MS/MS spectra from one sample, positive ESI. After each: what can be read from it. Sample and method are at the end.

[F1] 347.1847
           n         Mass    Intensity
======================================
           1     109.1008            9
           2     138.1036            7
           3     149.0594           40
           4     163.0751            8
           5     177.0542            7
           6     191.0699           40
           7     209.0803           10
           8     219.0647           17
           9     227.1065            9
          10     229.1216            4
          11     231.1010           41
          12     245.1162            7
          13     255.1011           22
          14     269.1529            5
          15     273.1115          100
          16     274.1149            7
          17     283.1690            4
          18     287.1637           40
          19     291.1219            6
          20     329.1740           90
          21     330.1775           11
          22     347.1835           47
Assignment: Ion formula C20H27O5+; adduct and structure open. tR 13.8 min.
Annotated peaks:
- 109.1008: C8H13+
- 149.0594: C9H9O2+
- 163.0751: C10H11O2+
- 177.0542: C10H9O3+
- 191.0699: C11H11O3+
- 209.0803: C11H13O4+
- 219.0647: C12H11O4+
- 227.1065: C15H15O2+
- 229.1216: C15H17O2+
- 231.1010: C14H15O3+
- 245.1162: C15H17O3+
- 269.1529: C18H21O2+
- 273.1115: C16H17O4+
- 283.1690: C19H23O2+
- 287.1637: C18H23O3+
- 291.1219: C16H19O5+
- 329.1740: C20H25O4+
- 347.1835: C20H27O5+ (precursor)

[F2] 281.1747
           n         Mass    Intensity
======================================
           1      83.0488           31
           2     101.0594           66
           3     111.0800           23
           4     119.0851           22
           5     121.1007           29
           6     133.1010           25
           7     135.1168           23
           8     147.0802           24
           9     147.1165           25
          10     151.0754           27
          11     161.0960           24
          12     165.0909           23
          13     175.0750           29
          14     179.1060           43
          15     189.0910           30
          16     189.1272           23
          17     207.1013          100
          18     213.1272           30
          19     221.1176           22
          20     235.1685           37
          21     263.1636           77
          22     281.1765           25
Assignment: Ion formula C16H25O4+; adduct and structure open. tR 13.9 min.
Annotated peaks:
- 83.0488: C5H7O+
- 101.0594: C5H9O2+
- 111.0800: C7H11O+
- 119.0851: C9H11+
- 121.1007: C9H13+
- 133.1010: C10H13+
- 135.1168: C10H15+
- 147.0802: C10H11O+
- 147.1165: C11H15+
- 151.0754: C9H11O2+
- 161.0960: C11H13O+
- 165.0909: C10H13O2+
- 179.1060: C11H15O2+
- 189.1272: C13H17O+
- 207.1013: C12H15O3+
- 213.1272: C15H17O+
- 221.1176: C13H17O3+
- 235.1685: C15H23O2+
- 263.1636: C16H23O3+
- 281.1765: C16H25O4+ (precursor)

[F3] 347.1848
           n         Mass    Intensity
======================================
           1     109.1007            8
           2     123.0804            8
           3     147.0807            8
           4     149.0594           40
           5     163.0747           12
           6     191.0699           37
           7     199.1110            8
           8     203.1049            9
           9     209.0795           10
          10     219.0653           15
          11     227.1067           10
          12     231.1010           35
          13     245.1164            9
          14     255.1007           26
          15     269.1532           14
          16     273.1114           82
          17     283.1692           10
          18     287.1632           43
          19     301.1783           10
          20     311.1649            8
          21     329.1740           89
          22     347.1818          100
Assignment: No annotation. tR 13.9 min.

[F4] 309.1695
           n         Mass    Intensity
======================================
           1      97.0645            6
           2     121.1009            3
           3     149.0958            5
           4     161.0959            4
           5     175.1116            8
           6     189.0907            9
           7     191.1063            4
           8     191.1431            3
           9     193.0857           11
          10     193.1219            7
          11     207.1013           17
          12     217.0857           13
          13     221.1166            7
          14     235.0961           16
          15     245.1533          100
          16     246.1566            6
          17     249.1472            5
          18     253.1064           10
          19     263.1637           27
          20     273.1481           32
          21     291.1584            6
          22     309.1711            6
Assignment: Ion formula C17H25O5+; adduct and structure open. tR 13.9 min.
Annotated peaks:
- 97.0645: C6H9O+
- 149.0958: C10H13O+
- 175.1116: C12H15O+
- 189.0907: C12H13O2+
- 191.1063: C12H15O2+
- 193.0857: C11H13O3+
- 193.1219: C12H17O2+
- 207.1013: C12H15O3+
- 221.1166: C13H17O3+
- 235.0961: C13H15O4+
- 245.1533: C16H21O2+
- 249.1472: C15H21O3+
- 253.1064: C13H17O5+
- 263.1637: C16H23O3+
- 273.1481: C17H21O3+
- 291.1584: C17H23O4+
- 309.1711: C17H25O5+ (precursor)

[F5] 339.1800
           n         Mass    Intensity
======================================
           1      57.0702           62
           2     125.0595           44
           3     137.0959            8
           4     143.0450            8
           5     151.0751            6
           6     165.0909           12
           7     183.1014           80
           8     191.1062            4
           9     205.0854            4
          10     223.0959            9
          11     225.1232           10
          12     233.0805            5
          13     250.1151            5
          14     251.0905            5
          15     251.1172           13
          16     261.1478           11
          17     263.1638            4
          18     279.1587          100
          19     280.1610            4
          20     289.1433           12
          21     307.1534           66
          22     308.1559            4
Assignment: Ion C18H27O6+, likely [M+H]+ of C18H26O6; structure open. tR 13.9 min.
Annotated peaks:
- 57.0702: C4H9+
- 125.0595: C7H9O2+
- 137.0959: C9H13O+
- 151.0751: C9H11O2+
- 165.0909: C10H13O2+
- 183.1014: C10H15O3+
- 205.0854: C12H13O3+
- 223.0959: C12H15O4+
- 251.0905: C13H15O5+
- 261.1478: C16H21O3+
- 279.1587: C16H23O4+
- 289.1433: C17H21O4+
- 307.1534: C17H23O5+

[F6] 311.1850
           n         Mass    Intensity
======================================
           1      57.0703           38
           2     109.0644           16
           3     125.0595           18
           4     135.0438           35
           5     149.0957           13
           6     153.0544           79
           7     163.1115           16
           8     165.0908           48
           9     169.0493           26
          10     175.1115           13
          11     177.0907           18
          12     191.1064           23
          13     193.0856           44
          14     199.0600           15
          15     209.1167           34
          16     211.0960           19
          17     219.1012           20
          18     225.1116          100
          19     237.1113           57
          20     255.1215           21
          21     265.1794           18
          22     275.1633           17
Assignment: Ion formula C17H27O5+; adduct and structure open. tR 14.0 min.
Annotated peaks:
- 57.0703: C4H9+
- 109.0644: C7H9O+
- 125.0595: C7H9O2+
- 135.0438: C8H7O2+
- 149.0957: C10H13O+
- 153.0544: C8H9O3+
- 163.1115: C11H15O+
- 165.0908: C10H13O2+
- 169.0493: C8H9O4+
- 175.1115: C12H15O+
- 177.0907: C11H13O2+
- 191.1064: C12H15O2+
- 193.0856: C11H13O3+
- 199.0600: C9H11O5+
- 209.1167: C12H17O3+
- 211.0960: C11H15O4+
- 225.1116: C12H17O4+
- 237.1113: C13H17O4+
- 255.1215: C13H19O5+
- 265.1794: C16H25O3+
- 275.1633: C17H23O3+

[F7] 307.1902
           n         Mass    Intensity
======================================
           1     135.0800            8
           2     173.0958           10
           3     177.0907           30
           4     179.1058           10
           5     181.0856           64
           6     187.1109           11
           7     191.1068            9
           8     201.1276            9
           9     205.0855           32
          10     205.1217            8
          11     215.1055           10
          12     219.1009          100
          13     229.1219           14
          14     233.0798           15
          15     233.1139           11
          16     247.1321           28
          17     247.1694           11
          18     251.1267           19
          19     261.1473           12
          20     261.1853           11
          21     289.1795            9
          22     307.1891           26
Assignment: Ion formula C18H27O4+; adduct and structure open. tR 14.1 min.
Annotated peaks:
- 135.0800: C9H11O+
- 173.0958: C12H13O+
- 177.0907: C11H13O2+
- 179.1058: C11H15O2+
- 181.0856: C10H13O3+
- 187.1109: C13H15O+
- 191.1068: C12H15O2+
- 201.1276: C14H17O+
- 205.0855: C12H13O3+
- 205.1217: C13H17O2+
- 219.1009: C13H15O3+
- 229.1219: C15H17O2+
- 247.1321: C15H19O3+
- 247.1694: C16H23O2+
- 251.1267: C14H19O4+
- 261.1473: C16H21O3+
- 261.1853: C17H25O2+
- 289.1795: C18H25O3+
- 307.1891: C18H27O4+ (precursor)

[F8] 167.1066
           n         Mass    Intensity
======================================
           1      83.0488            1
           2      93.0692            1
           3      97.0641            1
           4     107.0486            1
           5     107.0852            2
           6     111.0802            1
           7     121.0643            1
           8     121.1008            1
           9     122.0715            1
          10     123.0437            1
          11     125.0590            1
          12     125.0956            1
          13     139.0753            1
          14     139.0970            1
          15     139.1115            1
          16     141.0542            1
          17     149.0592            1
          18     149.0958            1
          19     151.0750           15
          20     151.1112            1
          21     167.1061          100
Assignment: Ion C10H15O2+, likely [M+H]+ of C10H14O2; structure open. tR 14.1 min.
Annotated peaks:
- 93.0692: C7H9+
- 97.0641: C6H9O+
- 107.0486: C7H7O+
- 107.0852: C8H11+
- 111.0802: C7H11O+
- 121.0643: C8H9O+
- 121.1008: C9H13+
- 123.0437: C7H7O2+
- 125.0590: C7H9O2+
- 125.0956: C8H13O+
- 139.0753: C8H11O2+
- 139.1115: C9H15O+
- 149.0958: C10H13O+
- 151.0750: C9H11O2+
- 167.1061: C10H15O2+ (precursor)

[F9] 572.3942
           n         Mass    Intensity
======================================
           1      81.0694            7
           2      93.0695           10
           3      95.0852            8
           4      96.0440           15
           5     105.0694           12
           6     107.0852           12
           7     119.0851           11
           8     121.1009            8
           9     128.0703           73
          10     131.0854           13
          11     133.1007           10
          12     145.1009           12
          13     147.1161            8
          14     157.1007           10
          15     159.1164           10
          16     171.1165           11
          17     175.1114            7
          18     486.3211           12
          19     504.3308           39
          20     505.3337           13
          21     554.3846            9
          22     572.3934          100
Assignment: Ion formula C34H54NO6+; adduct and structure open. tR 14.1 min.
Annotated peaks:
- 81.0694: C6H9+
- 93.0695: C7H9+
- 95.0852: C7H11+
- 96.0440: C5H6NO+
- 105.0694: C8H9+
- 107.0852: C8H11+
- 119.0851: C9H11+
- 121.1009: C9H13+
- 128.0703: C6H10NO2+
- 131.0854: C10H11+
- 133.1007: C10H13+
- 145.1009: C11H13+
- 147.1161: C11H15+
- 157.1007: C12H13+
- 159.1164: C12H15+
- 171.1165: C13H15+
- 175.1114: C12H15O+
- 486.3211: C29H44NO5+
- 504.3308: C29H46NO6+
- 554.3846: C34H52NO5+
- 572.3934: C34H54NO6+ (precursor)

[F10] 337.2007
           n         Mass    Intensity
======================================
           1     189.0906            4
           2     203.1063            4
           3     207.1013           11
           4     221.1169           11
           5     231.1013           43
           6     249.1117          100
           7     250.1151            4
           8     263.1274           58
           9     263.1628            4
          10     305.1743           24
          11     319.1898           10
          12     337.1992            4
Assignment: Ion formula C19H29O5+; adduct and structure open. tR 14.2 min.
Annotated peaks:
- 203.1063: C13H15O2+
- 207.1013: C12H15O3+
- 221.1169: C13H17O3+
- 249.1117: C14H17O4+
- 263.1274: C15H19O4+
- 263.1628: C16H23O3+
- 305.1743: C18H25O4+
- 319.1898: C19H27O4+
- 337.1992: C19H29O5+ (precursor)

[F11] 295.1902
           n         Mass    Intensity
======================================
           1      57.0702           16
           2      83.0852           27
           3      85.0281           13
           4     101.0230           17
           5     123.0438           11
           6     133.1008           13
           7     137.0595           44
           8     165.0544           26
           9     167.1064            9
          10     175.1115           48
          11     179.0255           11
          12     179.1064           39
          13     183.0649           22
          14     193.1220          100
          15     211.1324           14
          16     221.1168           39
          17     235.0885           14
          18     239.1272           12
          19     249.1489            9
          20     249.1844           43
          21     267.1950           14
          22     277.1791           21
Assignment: Ion formula C17H27O4+; adduct and structure open. tR 14.2 min.
Annotated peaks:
- 57.0702: C4H9+
- 83.0852: C6H11+
- 85.0281: C4H5O2+
- 101.0230: C4H5O3+
- 123.0438: C7H7O2+
- 133.1008: C10H13+
- 137.0595: C8H9O2+
- 165.0544: C9H9O3+
- 167.1064: C10H15O2+
- 175.1115: C12H15O+
- 179.1064: C11H15O2+
- 183.0649: C9H11O4+
- 193.1220: C12H17O2+
- 211.1324: C12H19O3+
- 221.1168: C13H17O3+
- 239.1272: C13H19O4+
- 249.1489: C15H21O3+
- 249.1844: C16H25O2+
- 267.1950: C16H27O3+
- 277.1791: C17H25O3+

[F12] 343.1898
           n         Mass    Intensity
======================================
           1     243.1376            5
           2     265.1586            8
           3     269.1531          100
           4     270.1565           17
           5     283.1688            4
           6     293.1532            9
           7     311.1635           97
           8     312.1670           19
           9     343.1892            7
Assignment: Ion formula C21H27O4+; adduct and structure open. tR 14.3 min.
Annotated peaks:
- 243.1376: C16H19O2+
- 265.1586: C19H21O+
- 269.1531: C18H21O2+
- 293.1532: C20H21O2+
- 311.1635: C20H23O3+
- 343.1892: C21H27O4+ (precursor)

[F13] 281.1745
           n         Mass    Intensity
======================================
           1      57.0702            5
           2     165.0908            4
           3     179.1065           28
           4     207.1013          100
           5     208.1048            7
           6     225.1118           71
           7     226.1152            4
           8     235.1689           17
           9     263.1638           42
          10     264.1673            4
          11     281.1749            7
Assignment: Ion C16H25O4+, likely [M+H]+ of C16H24O4; structure open. tR 14.4 min.
Annotated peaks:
- 57.0702: C4H9+
- 179.1065: C11H15O2+
- 207.1013: C12H15O3+
- 225.1118: C12H17O4+
- 235.1689: C15H23O2+
- 263.1638: C16H23O3+
- 281.1749: C16H25O4+ (precursor)

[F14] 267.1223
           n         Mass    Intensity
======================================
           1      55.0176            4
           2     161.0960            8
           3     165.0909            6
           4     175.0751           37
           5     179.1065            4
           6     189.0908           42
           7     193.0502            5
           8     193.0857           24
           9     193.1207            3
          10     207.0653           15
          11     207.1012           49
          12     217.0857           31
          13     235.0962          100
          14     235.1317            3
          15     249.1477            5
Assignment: Ion formula C14H19O5+; adduct and structure open. tR 14.4 min.
Annotated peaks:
- 55.0176: C3H3O+
- 161.0960: C11H13O+
- 165.0909: C10H13O2+
- 175.0751: C11H11O2+
- 179.1065: C11H15O2+
- 189.0908: C12H13O2+
- 193.0857: C11H13O3+
- 207.0653: C11H11O4+
- 207.1012: C12H15O3+
- 217.0857: C13H13O3+
- 235.0962: C13H15O4+

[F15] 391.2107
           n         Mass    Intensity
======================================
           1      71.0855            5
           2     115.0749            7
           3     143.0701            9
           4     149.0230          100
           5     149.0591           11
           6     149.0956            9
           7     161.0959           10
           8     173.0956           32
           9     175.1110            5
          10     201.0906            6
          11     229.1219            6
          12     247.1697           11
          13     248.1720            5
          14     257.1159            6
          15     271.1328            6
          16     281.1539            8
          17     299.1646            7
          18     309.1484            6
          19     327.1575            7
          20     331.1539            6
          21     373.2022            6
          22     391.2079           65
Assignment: No annotation. tR 14.4 min.

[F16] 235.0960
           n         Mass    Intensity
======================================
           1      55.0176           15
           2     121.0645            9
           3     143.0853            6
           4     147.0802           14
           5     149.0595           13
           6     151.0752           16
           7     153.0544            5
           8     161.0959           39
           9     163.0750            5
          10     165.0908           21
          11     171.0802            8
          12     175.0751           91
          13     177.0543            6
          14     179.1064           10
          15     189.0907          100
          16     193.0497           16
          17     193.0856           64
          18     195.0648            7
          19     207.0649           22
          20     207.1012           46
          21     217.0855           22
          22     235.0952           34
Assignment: Ion formula C13H15O4+; adduct and structure open. tR 14.5 min.
Annotated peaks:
- 55.0176: C3H3O+
- 121.0645: C8H9O+
- 143.0853: C11H11+
- 147.0802: C10H11O+
- 149.0595: C9H9O2+
- 151.0752: C9H11O2+
- 153.0544: C8H9O3+
- 161.0959: C11H13O+
- 163.0750: C10H11O2+
- 165.0908: C10H13O2+
- 171.0802: C12H11O+
- 175.0751: C11H11O2+
- 177.0543: C10H9O3+
- 179.1064: C11H15O2+
- 189.0907: C12H13O2+
- 193.0497: C10H9O4+
- 193.0856: C11H13O3+
- 195.0648: C10H11O4+
- 207.0649: C11H11O4+
- 207.1012: C12H15O3+
- 217.0855: C13H13O3+
- 235.0952: C13H15O4+ (precursor)

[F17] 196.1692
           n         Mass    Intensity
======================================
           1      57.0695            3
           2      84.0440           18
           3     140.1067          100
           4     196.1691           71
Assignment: Ion formula C12H22NO+; adduct and structure open. tR 14.5 min.
Annotated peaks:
- 84.0440: C4H6NO+
- 140.1067: C8H14NO+
- 196.1691: C12H22NO+ (precursor)

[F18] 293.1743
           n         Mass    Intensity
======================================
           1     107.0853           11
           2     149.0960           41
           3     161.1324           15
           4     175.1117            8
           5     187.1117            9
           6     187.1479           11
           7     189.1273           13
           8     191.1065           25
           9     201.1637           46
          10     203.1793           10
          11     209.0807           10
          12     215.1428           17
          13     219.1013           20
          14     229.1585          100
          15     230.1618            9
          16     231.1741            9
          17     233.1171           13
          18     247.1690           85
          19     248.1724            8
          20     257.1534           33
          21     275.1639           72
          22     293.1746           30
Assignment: Ion C17H25O4+, likely [M+H]+ of C17H24O4; structure open. tR 14.5 min.
Annotated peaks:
- 107.0853: C8H11+
- 149.0960: C10H13O+
- 161.1324: C12H17+
- 175.1117: C12H15O+
- 187.1117: C13H15O+
- 187.1479: C14H19+
- 189.1273: C13H17O+
- 191.1065: C12H15O2+
- 201.1637: C15H21+
- 203.1793: C15H23+
- 209.0807: C11H13O4+
- 215.1428: C15H19O+
- 219.1013: C13H15O3+
- 229.1585: C16H21O+
- 231.1741: C16H23O+
- 233.1171: C14H17O3+
- 247.1690: C16H23O2+
- 257.1534: C17H21O2+
- 275.1639: C17H23O3+
- 293.1746: C17H25O4+ (precursor)

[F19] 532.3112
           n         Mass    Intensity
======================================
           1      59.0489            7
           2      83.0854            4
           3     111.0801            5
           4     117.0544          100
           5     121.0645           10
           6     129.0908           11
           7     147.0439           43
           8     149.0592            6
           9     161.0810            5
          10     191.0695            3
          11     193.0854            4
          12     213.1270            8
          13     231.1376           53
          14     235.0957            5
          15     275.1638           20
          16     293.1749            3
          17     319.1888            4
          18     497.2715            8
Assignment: Ion C26H46NO10+, likely [M+NH4]+ of C26H42O10; structure open. tR 14.6 min.
Annotated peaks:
- 59.0489: C3H7O+
- 83.0854: C6H11+
- 111.0801: C7H11O+
- 117.0544: C5H9O3+
- 121.0645: C8H9O+
- 129.0908: C7H13O2+
- 147.0439: C9H7O2+
- 149.0592: C9H9O2+
- 161.0810: C7H13O4+
- 213.1270: C15H17O+
- 231.1376: C15H19O2+
- 235.0957: C13H15O4+
- 275.1638: C17H23O3+

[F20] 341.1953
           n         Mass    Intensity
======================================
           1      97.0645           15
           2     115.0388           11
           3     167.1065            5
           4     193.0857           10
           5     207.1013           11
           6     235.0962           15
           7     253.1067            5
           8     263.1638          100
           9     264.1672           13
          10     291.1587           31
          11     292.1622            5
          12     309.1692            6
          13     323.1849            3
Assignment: Ion formula C18H29O6+; adduct and structure open. tR 14.6 min.
Annotated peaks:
- 97.0645: C6H9O+
- 115.0388: C5H7O3+
- 167.1065: C10H15O2+
- 193.0857: C11H13O3+
- 207.1013: C12H15O3+
- 253.1067: C13H17O5+
- 263.1638: C16H23O3+
- 291.1587: C17H23O4+
- 309.1692: C17H25O5+

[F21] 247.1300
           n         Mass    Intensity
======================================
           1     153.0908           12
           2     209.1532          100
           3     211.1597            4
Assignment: No annotation. tR 14.7 min.

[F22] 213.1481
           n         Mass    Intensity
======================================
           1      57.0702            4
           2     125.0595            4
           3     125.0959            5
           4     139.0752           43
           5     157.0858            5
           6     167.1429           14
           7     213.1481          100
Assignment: Ion formula C12H21O3+; adduct and structure open. tR 14.7 min.
Annotated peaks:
- 57.0702: C4H9+
- 125.0595: C7H9O2+
- 125.0959: C8H13O+
- 139.0752: C8H11O2+
- 157.0858: C8H13O3+
- 167.1429: C11H19O+
- 213.1481: C12H21O3+ (precursor)

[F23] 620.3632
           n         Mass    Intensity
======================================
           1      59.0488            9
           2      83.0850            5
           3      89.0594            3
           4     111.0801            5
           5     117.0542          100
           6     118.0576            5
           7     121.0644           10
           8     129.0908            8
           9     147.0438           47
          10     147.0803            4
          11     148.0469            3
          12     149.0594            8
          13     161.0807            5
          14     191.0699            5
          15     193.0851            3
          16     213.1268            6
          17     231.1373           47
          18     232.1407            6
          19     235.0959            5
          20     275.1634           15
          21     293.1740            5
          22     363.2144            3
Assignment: Ion C30H54NO12+, likely [M+NH4]+ of C30H50O12; structure open. tR 14.7 min.
Annotated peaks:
- 59.0488: C3H7O+
- 83.0850: C6H11+
- 111.0801: C7H11O+
- 117.0542: C5H9O3+
- 121.0644: C8H9O+
- 129.0908: C7H13O2+
- 147.0438: C9H7O2+
- 149.0594: C9H9O2+
- 161.0807: C7H13O4+
- 191.0699: C11H11O3+
- 213.1268: C15H17O+
- 231.1373: C15H19O2+
- 235.0959: C13H15O4+
- 275.1634: C17H23O3+
- 293.1740: C17H25O4+

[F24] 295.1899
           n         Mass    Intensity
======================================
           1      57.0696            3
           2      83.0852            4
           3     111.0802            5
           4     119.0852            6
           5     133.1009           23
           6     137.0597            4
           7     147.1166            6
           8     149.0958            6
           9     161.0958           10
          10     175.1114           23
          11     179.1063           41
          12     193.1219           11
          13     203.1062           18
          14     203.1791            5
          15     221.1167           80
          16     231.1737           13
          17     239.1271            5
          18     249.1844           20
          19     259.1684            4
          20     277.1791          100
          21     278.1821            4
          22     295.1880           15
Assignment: Ion C17H27O4+, likely [M+H]+ of C17H26O4; structure open. tR 14.9 min.
Annotated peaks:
- 83.0852: C6H11+
- 111.0802: C7H11O+
- 119.0852: C9H11+
- 133.1009: C10H13+
- 147.1166: C11H15+
- 149.0958: C10H13O+
- 161.0958: C11H13O+
- 175.1114: C12H15O+
- 179.1063: C11H15O2+
- 193.1219: C12H17O2+
- 203.1791: C15H23+
- 221.1167: C13H17O3+
- 231.1737: C16H23O+
- 239.1271: C13H19O4+
- 249.1844: C16H25O2+
- 259.1684: C17H23O2+
- 277.1791: C17H25O3+
- 295.1880: C17H27O4+ (precursor)
Structure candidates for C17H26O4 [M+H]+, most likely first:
- CC(C)(C)C1=CC(O)(CCC(=O)O)C=C(C(C)(C)C)C1=O: 15%
- none of these: 85%

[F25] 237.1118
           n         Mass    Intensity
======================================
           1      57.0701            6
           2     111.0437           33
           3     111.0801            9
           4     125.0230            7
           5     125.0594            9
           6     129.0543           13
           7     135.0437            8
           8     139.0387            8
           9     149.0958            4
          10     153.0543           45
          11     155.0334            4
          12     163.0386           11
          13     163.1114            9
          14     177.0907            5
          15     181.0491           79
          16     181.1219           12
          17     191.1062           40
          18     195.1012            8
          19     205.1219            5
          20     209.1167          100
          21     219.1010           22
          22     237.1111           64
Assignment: Ion formula C13H17O4+; adduct and structure open. tR 14.9 min.
Annotated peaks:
- 57.0701: C4H9+
- 111.0437: C6H7O2+
- 111.0801: C7H11O+
- 125.0230: C6H5O3+
- 125.0594: C7H9O2+
- 129.0543: C6H9O3+
- 135.0437: C8H7O2+
- 139.0387: C7H7O3+
- 149.0958: C10H13O+
- 153.0543: C8H9O3+
- 155.0334: C7H7O4+
- 163.0386: C9H7O3+
- 163.1114: C11H15O+
- 177.0907: C11H13O2+
- 181.0491: C9H9O4+
- 181.1219: C11H17O2+
- 191.1062: C12H15O2+
- 195.1012: C11H15O3+
- 209.1167: C12H17O3+
- 219.1010: C13H15O3+
- 237.1111: C13H17O4+ (precursor)

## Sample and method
Organism or sample type: Ostreopsis
MS platform: LTQ Orbitrap Elite
Extract: PPL solid phase extraction at pH 2
Material: culture supernatant
Study: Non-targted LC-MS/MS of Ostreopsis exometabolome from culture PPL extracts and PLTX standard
Keywords: Ostreopsis, DOM, exometabolome
